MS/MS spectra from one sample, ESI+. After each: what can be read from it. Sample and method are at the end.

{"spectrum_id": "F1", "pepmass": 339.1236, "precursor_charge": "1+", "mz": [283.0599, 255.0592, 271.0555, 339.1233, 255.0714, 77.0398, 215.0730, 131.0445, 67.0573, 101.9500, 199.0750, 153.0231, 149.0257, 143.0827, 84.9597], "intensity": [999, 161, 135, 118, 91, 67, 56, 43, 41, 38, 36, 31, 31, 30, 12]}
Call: Composition C20H19O5+; not identified further. Another ion of the same compound would help confirm this. Retention 276 s.

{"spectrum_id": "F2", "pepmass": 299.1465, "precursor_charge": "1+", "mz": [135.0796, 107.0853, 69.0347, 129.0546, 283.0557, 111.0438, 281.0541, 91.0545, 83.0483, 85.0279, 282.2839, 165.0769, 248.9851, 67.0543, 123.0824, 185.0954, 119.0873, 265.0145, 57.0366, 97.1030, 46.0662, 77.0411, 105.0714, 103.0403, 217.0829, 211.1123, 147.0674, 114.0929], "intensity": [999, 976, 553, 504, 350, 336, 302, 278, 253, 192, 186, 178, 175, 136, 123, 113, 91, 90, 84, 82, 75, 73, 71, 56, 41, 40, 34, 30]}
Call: C15H23O6+; most likely C15H22O6 as [M+H]+. No structure assigned. Retention 207 s.
Candidates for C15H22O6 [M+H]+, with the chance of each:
  Cc1ccc(C2OC(CO)C(O)C(C(O)CO)O2)cc1C 0.18
  Cc1ccc(C2OCC(O)C(C(O)C(O)CO)O2)cc1C 0.04
  none of these 0.78

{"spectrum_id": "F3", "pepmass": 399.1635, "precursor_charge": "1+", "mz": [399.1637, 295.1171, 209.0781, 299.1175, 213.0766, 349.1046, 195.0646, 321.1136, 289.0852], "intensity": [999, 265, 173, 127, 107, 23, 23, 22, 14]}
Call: C17H28NaO9+; most likely C17H28O9 as [M+Na]+. No structure assigned. Class: Carboxylic acids and derivatives. Retention 256 s.
Candidates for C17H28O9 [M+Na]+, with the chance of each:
  COC(=O)CC(C)OC(=O)CC(C)OC(=O)CC(C)OC(=O)CC(C)O (in silico) 0.20
  none of these 0.80

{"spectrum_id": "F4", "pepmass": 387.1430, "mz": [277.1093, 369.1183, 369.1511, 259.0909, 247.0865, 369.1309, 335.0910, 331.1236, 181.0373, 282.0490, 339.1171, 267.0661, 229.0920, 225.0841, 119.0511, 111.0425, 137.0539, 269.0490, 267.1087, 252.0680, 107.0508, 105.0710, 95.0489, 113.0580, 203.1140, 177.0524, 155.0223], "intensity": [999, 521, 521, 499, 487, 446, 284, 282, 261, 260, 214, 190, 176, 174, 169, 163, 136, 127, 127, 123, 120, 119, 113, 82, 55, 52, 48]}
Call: No confident match or formula. Retention 217 s.

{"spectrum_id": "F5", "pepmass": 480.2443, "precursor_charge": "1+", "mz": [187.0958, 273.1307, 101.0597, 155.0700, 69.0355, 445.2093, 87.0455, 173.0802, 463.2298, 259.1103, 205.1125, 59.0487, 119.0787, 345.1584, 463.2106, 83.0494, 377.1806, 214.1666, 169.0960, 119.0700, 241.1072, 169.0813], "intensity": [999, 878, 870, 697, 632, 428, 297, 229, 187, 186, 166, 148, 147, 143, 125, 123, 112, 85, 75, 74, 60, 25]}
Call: C21H38NO11+; most likely C21H34O11 as [M+NH4]+. No structure assigned. Class: Carboxylic acids and derivatives. Retention 278 s.
Candidates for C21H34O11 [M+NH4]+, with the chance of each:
  COC(=O)CC(C)OC(=O)CC(C)OC(=O)CC(C)OC(=O)CC(C)OC(=O)CC(C)O (in silico) 0.12
  COC(C)CC(=O)OC(C)CC(=O)OC(C)CC(=O)OC(C)CC(=O)OC(C)CC(=O)O (in silico) 0.05
  none of these 0.83

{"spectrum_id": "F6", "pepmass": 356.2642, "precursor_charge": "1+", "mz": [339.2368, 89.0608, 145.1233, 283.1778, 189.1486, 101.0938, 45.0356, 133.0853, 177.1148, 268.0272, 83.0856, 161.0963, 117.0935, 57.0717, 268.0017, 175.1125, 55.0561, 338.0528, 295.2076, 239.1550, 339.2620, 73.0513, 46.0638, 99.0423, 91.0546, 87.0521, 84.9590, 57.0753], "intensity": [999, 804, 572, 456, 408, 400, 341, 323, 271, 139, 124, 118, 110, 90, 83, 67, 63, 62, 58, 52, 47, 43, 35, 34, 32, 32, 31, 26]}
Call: Fragments: 339.2368 C16H35O7+, 89.0608 C4H9O2+. Composition C16H38NO7+; not identified further. Class: Organooxygen compounds. Retention 233 s.

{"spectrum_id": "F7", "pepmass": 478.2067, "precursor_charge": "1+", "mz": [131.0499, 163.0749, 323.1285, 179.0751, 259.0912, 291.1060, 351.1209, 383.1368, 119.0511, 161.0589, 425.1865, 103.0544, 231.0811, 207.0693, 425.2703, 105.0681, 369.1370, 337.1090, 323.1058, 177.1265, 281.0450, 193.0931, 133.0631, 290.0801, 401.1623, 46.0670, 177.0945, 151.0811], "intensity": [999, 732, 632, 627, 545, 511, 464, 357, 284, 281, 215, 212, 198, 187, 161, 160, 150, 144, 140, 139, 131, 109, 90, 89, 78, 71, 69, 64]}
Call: Fragments: 291.1060 C12H19O8+, 163.0749 C10H11O2+, 131.0499 C9H7O+. Composition C24H32NO9+; not identified further. Retention 264 s.

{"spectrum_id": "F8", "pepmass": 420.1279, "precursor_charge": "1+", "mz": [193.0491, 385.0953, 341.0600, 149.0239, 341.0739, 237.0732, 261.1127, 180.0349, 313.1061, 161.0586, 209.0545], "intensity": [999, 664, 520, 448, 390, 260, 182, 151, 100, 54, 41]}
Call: Main product ions: 261.1127 C15H17O4+, 193.0491 C10H9O4+, 149.0239 C8H5O3+. Composition C20H22NO9+; not identified further. Retention 269 s.

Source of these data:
Source given for the study: unidentified soil organisms
Instrument: TripleTOF 5600
Material: soil
Method: positive mode, TripleTOF 5600
Title: Nitrogen deposition soil samples
